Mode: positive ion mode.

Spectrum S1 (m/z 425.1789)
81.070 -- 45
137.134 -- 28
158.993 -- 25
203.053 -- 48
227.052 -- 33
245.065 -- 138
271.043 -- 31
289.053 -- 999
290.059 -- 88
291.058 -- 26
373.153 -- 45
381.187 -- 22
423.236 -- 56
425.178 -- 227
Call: Ion C19H30NaO9+, likely [M+Na]+ of C19H30O9; structure open. Estimated probability 0.97. Retention time: 4.4 min.
Structure candidates for C19H30O9 [M+Na]+, most likely first: C=CC(C)(CCC=C(C)C)OC1OC(COC(=O)CC(=O)O)C(O)C(O)C1O, p=0.30 | CC(C)=CCCC(C)=CCOC1OC(COC(=O)CC(=O)O)C(O)C(O)C1O, p=0.26 | none of these, p=0.44
Peaks: 425.178 C19H30NaO9+ precursor | 289.053 C9H14NaO9+ | 245.065 C10H13O7+ | 203.053 C6H12NaO6+ | 81.070 C6H9+

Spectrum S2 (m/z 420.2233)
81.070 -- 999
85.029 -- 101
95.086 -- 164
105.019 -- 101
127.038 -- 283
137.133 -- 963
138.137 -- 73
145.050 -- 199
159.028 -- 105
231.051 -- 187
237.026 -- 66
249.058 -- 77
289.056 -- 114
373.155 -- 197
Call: Ion C19H34NO9+, likely [M+NH4]+ of C19H30O9; structure open. Estimated probability 0.96. Retention time: 4.4 min.
Structure candidates for C19H30O9 [M+NH4]+, most likely first: C=CC(C)(CCC=C(C)C)OC1OC(COC(=O)CC(=O)O)C(O)C(O)C1O, p=0.44 | CC(C)=CCCC(C)=CCOC1OC(COC(=O)CC(=O)O)C(O)C(O)C1O, p=0.33 | none of these, p=0.23
Peaks: 231.051 C9H11O7+ | 145.050 C6H9O4+ | 137.133 C10H17+ | 127.038 C6H7O3+ | 105.019 C3H5O4+ | 95.086 C7H11+ | 85.029 C4H5O2+ | 81.070 C6H9+

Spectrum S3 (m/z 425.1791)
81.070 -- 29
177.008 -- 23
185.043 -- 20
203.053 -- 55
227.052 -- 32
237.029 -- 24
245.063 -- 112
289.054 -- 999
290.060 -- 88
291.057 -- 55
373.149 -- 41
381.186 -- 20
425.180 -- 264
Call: Ion C19H30NaO9+, likely [M+Na]+ of C19H30O9; structure open. Estimated probability 0.97. Retention time: 4.5 min.
Structure candidates for C19H30O9 [M+Na]+, most likely first: C=CC(C)(CCC=C(C)C)OC1OC(COC(=O)CC(=O)O)C(O)C(O)C1O, p=0.30 | CC(C)=CCCC(C)=CCOC1OC(COC(=O)CC(=O)O)C(O)C(O)C1O, p=0.26 | none of these, p=0.44
Peaks: 425.180 C19H30NaO9+ precursor | 373.149 C17H25O9+ (loss of C2H5Na) | 289.054 C9H14NaO9+ | 245.063 C8H14NaO7+ | 203.053 C6H12NaO6+

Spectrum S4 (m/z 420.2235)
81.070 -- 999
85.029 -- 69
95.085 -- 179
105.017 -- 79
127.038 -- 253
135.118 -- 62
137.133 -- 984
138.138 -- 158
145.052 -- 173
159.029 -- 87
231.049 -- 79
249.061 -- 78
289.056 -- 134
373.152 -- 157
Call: Ion C19H34NO9+, likely [M+NH4]+ of C19H30O9; structure open. Estimated probability 0.96. Retention time: 4.5 min.
Structure candidates for C19H30O9 [M+NH4]+, most likely first: C=CC(C)(CCC=C(C)C)OC1OC(COC(=O)CC(=O)O)C(O)C(O)C1O, p=0.44 | CC(C)=CCCC(C)=CCOC1OC(COC(=O)CC(=O)O)C(O)C(O)C1O, p=0.33 | none of these, p=0.23
Peaks: 249.061 C9H13O8+ | 159.029 C6H7O5+ | 137.133 C10H17+ | 135.118 C10H15+ | 127.038 C6H7O3+ | 95.085 C7H11+ | 85.029 C4H5O2+ | 81.070 C6H9+

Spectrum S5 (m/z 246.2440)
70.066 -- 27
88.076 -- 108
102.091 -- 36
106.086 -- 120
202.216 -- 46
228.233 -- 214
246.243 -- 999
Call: Composition C14H32NO2+; not identified further. Estimated probability 1.00. Retention time: 4.7 min.
Peaks: 246.243 C14H32NO2+ precursor | 228.233 C14H30NO+ (loss of H2O) | 202.216 C12H28NO+ (loss of C2H4O)

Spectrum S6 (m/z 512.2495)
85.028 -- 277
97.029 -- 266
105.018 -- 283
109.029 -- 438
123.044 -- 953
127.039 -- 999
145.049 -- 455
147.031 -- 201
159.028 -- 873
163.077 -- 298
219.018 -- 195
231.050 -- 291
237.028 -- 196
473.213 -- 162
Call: Composition C25H38NO10+; not identified further. Estimated probability 0.90. Retention time: 5.1 min.
Peaks: 237.028 C10H7NO6+• | 231.050 C9H11O7+ | 159.028 C6H7O5+ | 145.049 C6H9O4+ | 127.039 C6H7O3+ | 123.044 C7H7O2+ | 109.029 C6H5O2+ | 105.018 C3H5O4+ | 97.029 C5H5O2+ | 85.028 C4H5O2+

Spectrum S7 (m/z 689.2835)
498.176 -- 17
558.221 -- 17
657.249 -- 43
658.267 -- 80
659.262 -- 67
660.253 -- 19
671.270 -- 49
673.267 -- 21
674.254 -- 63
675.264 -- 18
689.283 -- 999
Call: Not annotated. Retention time: 5.8 min.

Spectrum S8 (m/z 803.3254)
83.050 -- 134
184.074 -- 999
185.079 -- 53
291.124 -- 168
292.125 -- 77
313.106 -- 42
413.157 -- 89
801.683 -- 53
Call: Unassigned. Retention time: 7.2 min.

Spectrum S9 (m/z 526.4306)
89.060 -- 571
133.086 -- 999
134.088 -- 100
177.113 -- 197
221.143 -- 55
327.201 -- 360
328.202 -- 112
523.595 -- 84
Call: Ion C27H60NO8+, likely [M+NH4]+ of C27H56O8; structure open. Estimated probability 0.97. Retention time: 7.8 min.
Structure candidates for C27H56O8 [M+NH4]+, most likely first: CCCCCCCCCCCCCOCCOCCOCCOCCOCCOCCOCCO, p=0.19 | CCCCCCCCCCCC(C)OCCOCCOCCOCCOCCOCCOCCO (in silico), p=0.10 | none of these, p=0.71
Peaks: 327.201 C14H31O8+

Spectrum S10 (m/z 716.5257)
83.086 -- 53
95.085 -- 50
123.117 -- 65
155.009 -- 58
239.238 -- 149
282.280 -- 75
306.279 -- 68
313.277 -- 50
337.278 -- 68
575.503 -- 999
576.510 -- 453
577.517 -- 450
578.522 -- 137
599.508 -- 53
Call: Lipid: PE 34:2 (C39H74NO8P, [M+H]+). Retention time: 8.3 min.
Peaks: 575.503 C37H67O4+ | 306.279 C20H36NO+ | 282.280 C18H36NO+ | 239.238 C16H31O+ | 123.117 C9H15+ | 95.085 C7H11+ | 83.086 C6H11+

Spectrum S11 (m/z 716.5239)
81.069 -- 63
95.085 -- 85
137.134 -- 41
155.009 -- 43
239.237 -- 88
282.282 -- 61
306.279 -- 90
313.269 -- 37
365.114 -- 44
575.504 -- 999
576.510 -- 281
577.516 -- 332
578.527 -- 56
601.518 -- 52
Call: Level 3: PE 34:2 | C39H74NO8P | [M+H]+. Sum composition; the individual chains are not resolved. Retention time: 8.3 min.
Peaks: 576.510 C33H71NO4P+ | 575.504 C37H67O4+ | 306.279 C20H36NO+ | 239.237 C16H31O+ | 95.085 C7H11+

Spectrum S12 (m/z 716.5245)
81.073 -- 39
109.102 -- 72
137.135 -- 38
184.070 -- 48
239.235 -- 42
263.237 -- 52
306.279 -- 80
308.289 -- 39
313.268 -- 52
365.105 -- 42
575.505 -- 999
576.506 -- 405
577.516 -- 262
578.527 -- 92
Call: PE 34:2, C39H74NO8P, [M+H]+; phosphatidylethanolamine by its class-specific fragments. Retention time: 8.3 min.
Peaks: 575.505 C37H67O4+ | 306.279 C20H36NO+ | 263.237 C18H31O+ | 109.102 C8H13+

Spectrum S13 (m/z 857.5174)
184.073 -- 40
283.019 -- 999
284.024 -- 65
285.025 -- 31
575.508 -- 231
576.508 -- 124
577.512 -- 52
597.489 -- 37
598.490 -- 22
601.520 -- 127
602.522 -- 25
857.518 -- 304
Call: Ion C43H79NaO13P+, likely [M+Na]+ of C43H79O13P; structure open. Estimated probability 0.99. Retention time: 8.3 min.
Peaks: 857.518 C43H79NaO13P+ precursor | 601.520 C39H69O4+ | 283.019 C6H13NaO9P+

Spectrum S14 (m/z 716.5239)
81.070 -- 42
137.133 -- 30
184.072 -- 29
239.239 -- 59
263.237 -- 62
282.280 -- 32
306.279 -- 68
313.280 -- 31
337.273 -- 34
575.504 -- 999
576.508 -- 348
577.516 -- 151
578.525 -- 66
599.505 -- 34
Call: Lipid: PE 34:2 (C39H74NO8P, [M+H]+). Retention time: 8.4 min.
Peaks: 575.504 C37H67O4+ | 306.279 C20H36NO+ | 263.237 C18H31O+ | 81.070 C6H9+

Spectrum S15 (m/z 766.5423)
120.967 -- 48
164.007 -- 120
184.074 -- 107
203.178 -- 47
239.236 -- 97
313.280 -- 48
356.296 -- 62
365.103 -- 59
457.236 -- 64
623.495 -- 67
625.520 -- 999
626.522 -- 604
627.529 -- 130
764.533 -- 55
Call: Composition C43H77NO8P+; not identified further. Class: Glycerophospholipids. Estimated probability 0.99. Retention time: 8.7 min.
Peaks: 625.520 C41H69O4+ | 457.236 C23H38O7P+ | 356.296 C24H38NO+ | 184.074 C5H15NO4P+

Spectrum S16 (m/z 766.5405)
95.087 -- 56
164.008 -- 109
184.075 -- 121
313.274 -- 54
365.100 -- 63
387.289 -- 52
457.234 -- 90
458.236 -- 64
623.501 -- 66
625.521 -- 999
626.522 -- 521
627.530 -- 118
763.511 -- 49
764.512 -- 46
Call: Composition C43H77NO8P+; not identified further. Estimated probability 0.99. Retention time: 8.8 min.
Peaks: 625.521 C41H69O4+ | 457.234 C23H38O7P+ | 387.289 C25H39O3+ | 313.274 C19H37O3+ | 184.075 C12H10NO+ | 95.087 C7H11+

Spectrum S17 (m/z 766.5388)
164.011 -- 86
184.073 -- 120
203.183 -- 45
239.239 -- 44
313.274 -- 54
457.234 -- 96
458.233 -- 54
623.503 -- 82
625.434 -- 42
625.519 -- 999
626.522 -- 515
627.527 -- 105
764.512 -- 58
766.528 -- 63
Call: Composition C43H77NO8P+; not identified further. Estimated probability 0.99. Retention time: 8.8 min.
Peaks: 625.519 C41H69O4+ | 458.233 C22H37NO7P+ | 457.234 C23H38O7P+ | 313.274 C19H37O3+ | 184.073 C5H15NO4P+ | 164.011 C4H7NO4P+

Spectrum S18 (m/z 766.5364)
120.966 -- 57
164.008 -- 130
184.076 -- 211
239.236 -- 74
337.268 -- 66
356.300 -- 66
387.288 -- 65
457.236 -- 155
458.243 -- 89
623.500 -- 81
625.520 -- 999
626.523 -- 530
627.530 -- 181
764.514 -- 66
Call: Composition C43H77NO8P+; not identified further. Estimated probability 0.99. Retention time: 8.9 min.
Peaks: 625.520 C41H69O4+ | 623.500 C34H72O7P+ | 457.236 C23H38O7P+ | 387.288 C25H39O3+ | 184.076 C12H10NO+

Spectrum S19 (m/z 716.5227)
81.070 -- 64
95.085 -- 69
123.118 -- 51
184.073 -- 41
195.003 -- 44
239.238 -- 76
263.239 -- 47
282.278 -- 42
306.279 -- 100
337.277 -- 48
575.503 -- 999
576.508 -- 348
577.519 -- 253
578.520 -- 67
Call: [M+H]+ of PE 34:2, C39H74NO8P (rule-based lipid annotation). Retention time: 9.0 min.
Peaks: 577.519 C37H69O4+ | 575.503 C37H67O4+ | 306.279 C20H36NO+ | 95.085 C7H11+ | 81.070 C6H9+

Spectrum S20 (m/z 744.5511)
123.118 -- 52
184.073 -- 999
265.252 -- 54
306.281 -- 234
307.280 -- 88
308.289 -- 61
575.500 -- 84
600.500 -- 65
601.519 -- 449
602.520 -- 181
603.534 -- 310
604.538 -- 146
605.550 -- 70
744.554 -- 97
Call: Composition C41H79NO8P+; not identified further. Class: Glycerophospholipids. Estimated probability 0.99. Retention time: 9.1 min.
Peaks: 744.554 C41H79NO8P+ precursor | 605.550 C39H73O4+ | 603.534 C39H71O4+ | 601.519 C39H69O4+ | 600.500 C38H66NO4+ | 265.252 C18H33O+ | 184.073 C5H15NO4P+ | 123.118 C9H15+

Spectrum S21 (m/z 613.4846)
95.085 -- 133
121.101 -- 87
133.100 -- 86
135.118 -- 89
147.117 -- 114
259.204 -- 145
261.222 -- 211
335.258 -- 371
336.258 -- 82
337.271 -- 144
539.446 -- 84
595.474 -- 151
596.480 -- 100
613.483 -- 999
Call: Ion C39H65O5+, likely [M+H]+ of C39H64O5; structure open. Estimated probability 0.92. Retention time: 9.2 min.
Peaks: 613.483 C39H65O5+ precursor | 596.480 C39H64O4+• | 595.474 C39H63O4+ (loss of H2O) | 539.446 C36H59O3+ (loss of C3H6O2) | 335.258 C21H35O3+ | 261.222 C18H29O+ | 147.117 C11H15+ | 135.118 C10H15+ | 121.101 C9H13+ | 95.085 C7H11+

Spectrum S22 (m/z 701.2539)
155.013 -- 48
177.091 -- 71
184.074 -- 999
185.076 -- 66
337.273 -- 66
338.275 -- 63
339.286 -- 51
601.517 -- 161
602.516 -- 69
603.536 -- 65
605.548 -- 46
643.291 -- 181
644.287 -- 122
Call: Unassigned. Retention time: 9.3 min.

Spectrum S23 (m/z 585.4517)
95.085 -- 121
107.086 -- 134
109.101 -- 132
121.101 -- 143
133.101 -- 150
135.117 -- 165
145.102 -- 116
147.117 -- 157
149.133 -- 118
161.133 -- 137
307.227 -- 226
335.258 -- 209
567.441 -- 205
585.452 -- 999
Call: Composition C37H61O5+; not identified further. Estimated probability 1.00. Retention time: 9.4 min.
Peaks: 585.452 C37H61O5+ precursor | 567.441 C37H59O4+ (loss of H2O) | 335.258 C21H35O3+ | 307.227 C19H31O3+ | 161.133 C12H17+ | 149.133 C11H17+ | 147.117 C11H15+ | 145.102 C11H13+ | 135.117 C10H15+ | 133.101 C10H13+ | 121.101 C9H13+ | 109.101 C8H13+ | 107.086 C8H11+ | 95.085 C7H11+

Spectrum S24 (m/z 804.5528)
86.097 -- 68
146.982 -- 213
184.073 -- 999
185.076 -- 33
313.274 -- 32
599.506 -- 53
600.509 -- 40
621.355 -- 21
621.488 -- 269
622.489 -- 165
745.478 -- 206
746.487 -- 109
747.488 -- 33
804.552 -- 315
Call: [M+H]+ of PC 38:7, C46H78NO8P. Estimated probability 0.94. Retention time: 9.4 min.
Peaks: 804.552 C46H79NO8P+ precursor | 746.487 C43H71O8P+• | 745.478 C43H70O8P+ (loss of C3H9N) | 599.506 C39H67O4+ | 184.073 C5H15NO4P+ | 86.097 C5H12N+

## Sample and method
Source given for the study: food metagenome
Instrument: maXis
Preparation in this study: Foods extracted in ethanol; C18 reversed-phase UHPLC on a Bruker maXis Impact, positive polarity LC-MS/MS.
Extract: ethanol
Dose: 10x dilution
Method: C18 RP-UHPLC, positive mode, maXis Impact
Material: food
Study: FOOD Project - Plate 1
